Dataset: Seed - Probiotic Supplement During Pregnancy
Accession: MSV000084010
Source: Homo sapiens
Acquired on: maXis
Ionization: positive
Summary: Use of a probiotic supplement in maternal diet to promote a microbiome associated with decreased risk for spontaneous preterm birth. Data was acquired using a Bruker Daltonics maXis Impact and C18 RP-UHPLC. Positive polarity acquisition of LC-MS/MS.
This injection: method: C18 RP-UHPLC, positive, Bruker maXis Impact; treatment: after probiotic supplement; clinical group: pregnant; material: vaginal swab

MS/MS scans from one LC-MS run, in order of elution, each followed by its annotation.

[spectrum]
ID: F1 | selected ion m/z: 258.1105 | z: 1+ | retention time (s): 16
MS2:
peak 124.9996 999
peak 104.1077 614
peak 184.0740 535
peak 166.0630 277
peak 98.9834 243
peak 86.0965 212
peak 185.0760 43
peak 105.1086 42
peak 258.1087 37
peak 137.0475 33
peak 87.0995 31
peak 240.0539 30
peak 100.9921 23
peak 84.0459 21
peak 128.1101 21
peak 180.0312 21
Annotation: [M+H]+, C8H20NO6P, C[N+](C)(C)CCOP(=O)([O-])OCC(O)CO, Glycero-3-phosphocholine [level 2].
Peak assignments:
  m/z 86.0965 C5H12N+
  m/z 98.9834 H4O4P+
  m/z 104.1077 C5H14NO+ choline
  m/z 124.9996 C2H6O4P+
  m/z 166.0630 C5H13NO3P+ from *P(=O)([O-])OCC[N+](C)(C)C
  m/z 184.0740 C5H15NO4P+ phosphocholine head group
  m/z 258.1087 C8H21NO6P+ precursor

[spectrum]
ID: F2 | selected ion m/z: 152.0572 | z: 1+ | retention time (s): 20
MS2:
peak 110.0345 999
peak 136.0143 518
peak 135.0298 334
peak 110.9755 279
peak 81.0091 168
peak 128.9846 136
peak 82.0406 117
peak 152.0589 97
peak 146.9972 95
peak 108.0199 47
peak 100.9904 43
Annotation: The ion is C5H6N5O+. Likely class: Imidazopyrimidines.
Peak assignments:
  m/z 81.0091 C3HN2O+ (loss of C2H5N3)
  m/z 82.0406 C3H4N3+ (loss of C2H2N2O)
  m/z 108.0199 C4H2N3O+ (loss of CH4N2)
  m/z 110.0345 C4H4N3O+ (loss of CH2N2)
  m/z 135.0298 C5H3N4O+ (loss of NH3)

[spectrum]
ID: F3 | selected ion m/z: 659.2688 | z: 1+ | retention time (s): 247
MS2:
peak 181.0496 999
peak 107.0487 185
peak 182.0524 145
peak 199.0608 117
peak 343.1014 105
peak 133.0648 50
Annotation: The ion is C34H43O13+.
Peak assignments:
  m/z 107.0487 C7H7O+
  m/z 133.0648 C9H9O+
  m/z 181.0496 C9H9O4+
  m/z 199.0608 C9H11O5+

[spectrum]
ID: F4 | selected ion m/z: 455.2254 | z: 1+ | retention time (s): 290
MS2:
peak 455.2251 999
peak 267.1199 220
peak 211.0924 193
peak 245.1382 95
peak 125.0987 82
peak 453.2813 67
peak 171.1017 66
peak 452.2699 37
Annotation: Best ion formula, uncertain: C21H36NaO9+.
Peak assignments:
  m/z 171.1017 C9H15O3+
  m/z 245.1382 C12H21O5+
  m/z 267.1199 C12H20NaO5+
  m/z 455.2251 C21H36NaO9+ precursor

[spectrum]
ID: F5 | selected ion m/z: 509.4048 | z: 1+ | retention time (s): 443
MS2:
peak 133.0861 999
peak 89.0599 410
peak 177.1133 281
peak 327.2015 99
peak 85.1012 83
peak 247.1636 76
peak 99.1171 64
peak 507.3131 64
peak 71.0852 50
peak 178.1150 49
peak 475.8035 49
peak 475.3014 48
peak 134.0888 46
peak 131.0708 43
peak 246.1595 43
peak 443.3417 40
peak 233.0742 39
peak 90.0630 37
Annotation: Ion C27H57O8+, likely [M+H]+ of C27H56O8; structure open.
Chance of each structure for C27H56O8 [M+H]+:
  CCCCCCCCCCCCCOCCOCCOCCOCCOCCOCCOCCO (0.17)
  CCCCCCCCCCCC(C)OCCOCCOCCOCCOCCOCCOCCO (in silico) (0.08)
  CC(C)CCCCCCCCCCOCCOCCOCCOCCOCCOCCOCCO (0.04)
  something else (0.71)
Peak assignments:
  m/z 71.0852 C5H11+
  m/z 85.1012 C6H13+
  m/z 99.1171 C7H15+
  m/z 131.0708 C6H11O3+
  m/z 327.2015 C14H31O8+

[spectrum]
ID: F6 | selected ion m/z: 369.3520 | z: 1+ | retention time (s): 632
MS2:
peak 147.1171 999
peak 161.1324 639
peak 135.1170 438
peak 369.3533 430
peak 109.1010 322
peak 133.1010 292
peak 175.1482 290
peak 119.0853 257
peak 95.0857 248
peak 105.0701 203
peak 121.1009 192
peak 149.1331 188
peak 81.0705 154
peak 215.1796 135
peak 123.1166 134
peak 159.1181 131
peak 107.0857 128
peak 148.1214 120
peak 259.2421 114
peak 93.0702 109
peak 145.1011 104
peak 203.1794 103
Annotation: The ion is C27H45+. Likely class: Steroids and steroid derivatives.
Peak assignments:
  m/z 81.0705 C6H9+
  m/z 93.0702 C7H9+
  m/z 95.0857 C7H11+
  m/z 105.0701 C8H9+
  m/z 107.0857 C8H11+
  m/z 109.1010 C8H13+
  m/z 119.0853 C9H11+
  m/z 121.1009 C9H13+
  m/z 123.1166 C9H15+
  m/z 133.1010 C10H13+
  m/z 135.1170 C10H15+
  m/z 145.1011 C11H13+
  m/z 147.1171 C11H15+
  m/z 149.1331 C11H17+
  m/z 161.1324 C12H17+
  m/z 175.1482 C13H19+
  m/z 203.1794 C15H23+
  m/z 215.1796 C16H23+
  m/z 259.2421 C19H31+
  m/z 369.3533 C27H45+ precursor
